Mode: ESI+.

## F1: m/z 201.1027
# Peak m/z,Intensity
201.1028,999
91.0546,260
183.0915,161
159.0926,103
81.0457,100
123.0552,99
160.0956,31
C12H13N2O+; most likely C12H12N2O as [M+H]+. No structure assigned. (p = 1.00). It comes off at 193 s.
Structure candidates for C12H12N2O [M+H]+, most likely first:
- 1-(2-benzyl-1H-imidazol-5-yl)ethanone, CC(=O)c1cnc(Cc2ccccc2)[nH]1, p=0.13
- 1-(5-benzyl-1H-pyrazol-3-yl)ethanone, CC(=O)c1cc(Cc2ccccc2)[nH]n1, p=0.05
- not listed, p=0.82
Peaks:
- 81.0457 = C4H5N2+
- 91.0546 = C7H7+
- 123.0552 = C6H7N2O+
- 159.0926 = C10H11N2+
- 183.0915 = C12H11N2+
- 201.1028 = precursor

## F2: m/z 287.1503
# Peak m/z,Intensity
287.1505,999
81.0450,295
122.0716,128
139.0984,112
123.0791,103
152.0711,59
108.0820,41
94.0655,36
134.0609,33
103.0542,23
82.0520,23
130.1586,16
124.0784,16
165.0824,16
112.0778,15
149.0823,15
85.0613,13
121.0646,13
Ion formula probably C15H19N4O2+. (p = 0.63). It comes off at 194 s.
Structure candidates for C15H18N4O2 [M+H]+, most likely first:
- Cc1ncc(CNC(=O)C(O)Cc2ccccc2)c(N)n1 (in silico), p=0.18
- not listed, p=0.82
Peaks:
- 81.0450 = C4H5N2+
- 94.0655 = C6H8N+
- 103.0542 = C8H7+
- 108.0820 = C7H10N+
- 121.0646 = C8H9O+
- 122.0716 = C6H8N3+
- 123.0791 = C6H9N3+•
- 134.0609 = C8H8NO+
- 139.0984 = C6H11N4+
- 149.0823 = C7H9N4+
- 152.0711 = C8H10NO2+
- 287.1505 = precursor

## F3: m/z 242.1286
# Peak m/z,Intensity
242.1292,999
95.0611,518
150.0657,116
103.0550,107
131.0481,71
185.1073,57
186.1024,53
C14H16N3O+; most likely C14H15N3O as [M+H]+. No structure assigned. (p = 0.98). It comes off at 198 s.
Structure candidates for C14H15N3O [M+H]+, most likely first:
- N-[2-(1H-imidazol-5-yl)ethyl]-3-phenylprop-2-enamide, O=C(C=Cc1ccccc1)NCCc1cnc[nH]1, p=0.12
- not listed, p=0.88
Peaks:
- 95.0611 = C5H7N2+
- 103.0550 = C8H7+
- 131.0481 = C7H5N3+•
- 185.1073 = C12H13N2+
- 242.1292 = precursor

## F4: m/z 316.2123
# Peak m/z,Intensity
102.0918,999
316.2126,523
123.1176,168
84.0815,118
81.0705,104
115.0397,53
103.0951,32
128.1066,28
C16H30NO5+; most likely C16H29NO5 as [M+H]+. No structure assigned. (p = 0.91). It comes off at 211 s.
Structure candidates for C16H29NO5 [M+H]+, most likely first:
- COC(=O)CCC(=O)OCCN1C(C)(C)CC(O)CC1(C)C, p=0.11
- CC1(C)CC(OC(=O)CCCC(=O)O)CC(C)(C)N1CCO (in silico), p=0.03
- COC(=O)CCC(=O)OC1CC(C)(C)N(CCO)C(C)(C)C1 (in silico), p=0.03
- not listed, p=0.83
Peaks:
- 81.0705 = C6H9+
- 84.0815 = C5H10N+
- 102.0918 = C5H12NO+
- 115.0397 = C5H7O3+
- 123.1176 = C9H15+
- 316.2126 = precursor

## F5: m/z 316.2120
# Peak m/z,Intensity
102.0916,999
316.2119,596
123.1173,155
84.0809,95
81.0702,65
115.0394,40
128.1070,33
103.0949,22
C16H30NO5+; most likely C16H29NO5 as [M+H]+. No structure assigned. (p = 0.92). It comes off at 212 s.
Structure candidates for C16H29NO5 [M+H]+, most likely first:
- COC(=O)CCC(=O)OCCN1C(C)(C)CC(O)CC1(C)C, p=0.11
- CC1(C)CC(OC(=O)CCCC(=O)O)CC(C)(C)N1CCO (in silico), p=0.03
- COC(=O)CCC(=O)OC1CC(C)(C)N(CCO)C(C)(C)C1 (in silico), p=0.03
- not listed, p=0.83
Peaks:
- 81.0702 = C6H9+
- 84.0809 = C5H10N+
- 102.0916 = C5H12NO+
- 115.0394 = C5H7O3+
- 123.1173 = C9H15+
- 316.2119 = precursor

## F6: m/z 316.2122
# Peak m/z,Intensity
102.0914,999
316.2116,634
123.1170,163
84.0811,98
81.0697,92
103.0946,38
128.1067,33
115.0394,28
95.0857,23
C16H30NO5+; most likely C16H29NO5 as [M+H]+. No structure assigned. (p = 0.91). It comes off at 213 s.
Structure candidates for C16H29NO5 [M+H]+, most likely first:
- COC(=O)CCC(=O)OCCN1C(C)(C)CC(O)CC1(C)C, p=0.11
- CC1(C)CC(OC(=O)CCCC(=O)O)CC(C)(C)N1CCO (in silico), p=0.03
- COC(=O)CCC(=O)OC1CC(C)(C)N(CCO)C(C)(C)C1 (in silico), p=0.03
- not listed, p=0.83
Peaks:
- 81.0697 = C6H9+
- 84.0811 = C5H10N+
- 102.0914 = C5H12NO+
- 123.1170 = C9H15+
- 316.2116 = precursor

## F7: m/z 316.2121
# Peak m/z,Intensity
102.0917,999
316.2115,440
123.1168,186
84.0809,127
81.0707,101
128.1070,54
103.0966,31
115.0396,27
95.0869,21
C16H30NO5+; most likely C16H29NO5 as [M+H]+. No structure assigned. (p = 0.92). It comes off at 215 s.
Structure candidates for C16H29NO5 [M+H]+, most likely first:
- COC(=O)CCC(=O)OCCN1C(C)(C)CC(O)CC1(C)C, p=0.11
- CC1(C)CC(OC(=O)CCCC(=O)O)CC(C)(C)N1CCO (in silico), p=0.03
- COC(=O)CCC(=O)OC1CC(C)(C)N(CCO)C(C)(C)C1 (in silico), p=0.03
- not listed, p=0.83
Peaks:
- 81.0707 = C6H9+
- 84.0809 = C5H10N+
- 102.0917 = C5H12NO+
- 123.1168 = C9H15+
- 128.1070 = C7H14NO+
- 316.2115 = precursor

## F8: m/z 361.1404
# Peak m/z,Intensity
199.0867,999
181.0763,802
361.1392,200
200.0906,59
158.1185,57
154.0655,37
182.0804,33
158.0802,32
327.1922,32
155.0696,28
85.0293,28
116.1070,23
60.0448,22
Ion formula C18H21N2O6+; adduct and structure open. (p = 0.98). It comes off at 215 s.
Peaks:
- 158.1185 = C8H16NO2+
- 181.0763 = C12H9N2+
- 199.0867 = C12H11N2O+
- 361.1392 = precursor

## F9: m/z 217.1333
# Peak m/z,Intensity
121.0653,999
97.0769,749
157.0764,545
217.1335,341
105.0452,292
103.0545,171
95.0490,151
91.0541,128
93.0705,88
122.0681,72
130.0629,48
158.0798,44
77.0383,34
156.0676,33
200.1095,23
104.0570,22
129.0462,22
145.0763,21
C13H17N2O+; most likely C13H16N2O as [M+H]+. No structure assigned. (p = 0.86). It comes off at 217 s.
Peaks:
- 91.0541 = C7H7+
- 93.0705 = C7H9+
- 95.0490 = C6H7O+
- 97.0769 = C5H9N2+
- 103.0545 = C8H7+
- 105.0452 = C6H5N2+
- 121.0653 = C8H9O+
- 157.0764 = C10H9N2+
- 217.1335 = precursor

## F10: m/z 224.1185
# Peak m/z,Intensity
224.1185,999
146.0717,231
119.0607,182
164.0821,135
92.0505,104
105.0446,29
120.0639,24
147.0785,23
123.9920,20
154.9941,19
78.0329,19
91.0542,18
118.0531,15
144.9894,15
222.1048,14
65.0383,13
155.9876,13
Ion formula C14H14N3+; adduct and structure open. (p = 0.98). It comes off at 218 s.
Peaks:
- 65.0383 = C5H5+
- 91.0542 = C7H7+
- 92.0505 = C6H6N+
- 105.0446 = C6H5N2+
- 119.0607 = C7H7N2+
- 146.0717 = C8H8N3+
- 224.1185 = precursor

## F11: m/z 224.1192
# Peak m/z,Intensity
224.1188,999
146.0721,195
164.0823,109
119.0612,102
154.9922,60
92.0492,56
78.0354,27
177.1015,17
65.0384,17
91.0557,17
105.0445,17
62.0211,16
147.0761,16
Ion formula C14H14N3+; adduct and structure open. (p = 0.98). It comes off at 220 s.
Peaks:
- 65.0384 = C5H5+
- 92.0492 = C6H6N+
- 105.0445 = C6H5N2+
- 119.0612 = C7H7N2+
- 146.0721 = C8H8N3+
- 224.1188 = precursor

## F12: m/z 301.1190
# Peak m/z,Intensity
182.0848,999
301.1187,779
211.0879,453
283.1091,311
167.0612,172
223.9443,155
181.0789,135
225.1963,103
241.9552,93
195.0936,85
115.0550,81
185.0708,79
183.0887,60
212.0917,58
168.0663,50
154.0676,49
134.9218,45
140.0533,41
C16H17N2O4+; most likely C16H16N2O4 as [M+H]+. No structure assigned. (p = 0.70). It comes off at 220 s.
Structure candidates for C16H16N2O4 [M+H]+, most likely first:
- 3,4,5-trihydroxy-1-(9H-pyrido[3,4-b]indol-1-yl)pentan-1-one, O=C(CC(O)C(O)CO)c1nccc2c1[nH]c1ccccc12, p=0.11
- 3,4,5-trihydroxy-2-(9H-pyrido[3,4-b]indol-1-yl)pentanal, O=CC(c1nccc2c1[nH]c1ccccc12)C(O)C(O)CO, p=0.04
- not listed, p=0.85
Peaks:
- 115.0550 = C9H7+
- 167.0612 = C11H7N2+
- 182.0848 = C12H10N2+•
- 185.0708 = C11H9N2O+
- 195.0936 = C13H11N2+
- 211.0879 = C13H11N2O+
- 283.1091 = C16H15N2O3+
- 301.1187 = precursor

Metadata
Source: Streptomyces sp. BRA-346
Instrument: ESI-qQTOF Impact II
Dose: 100 ug/ml
Medium: A1 medium
Treatment: ampicillin
Dataset: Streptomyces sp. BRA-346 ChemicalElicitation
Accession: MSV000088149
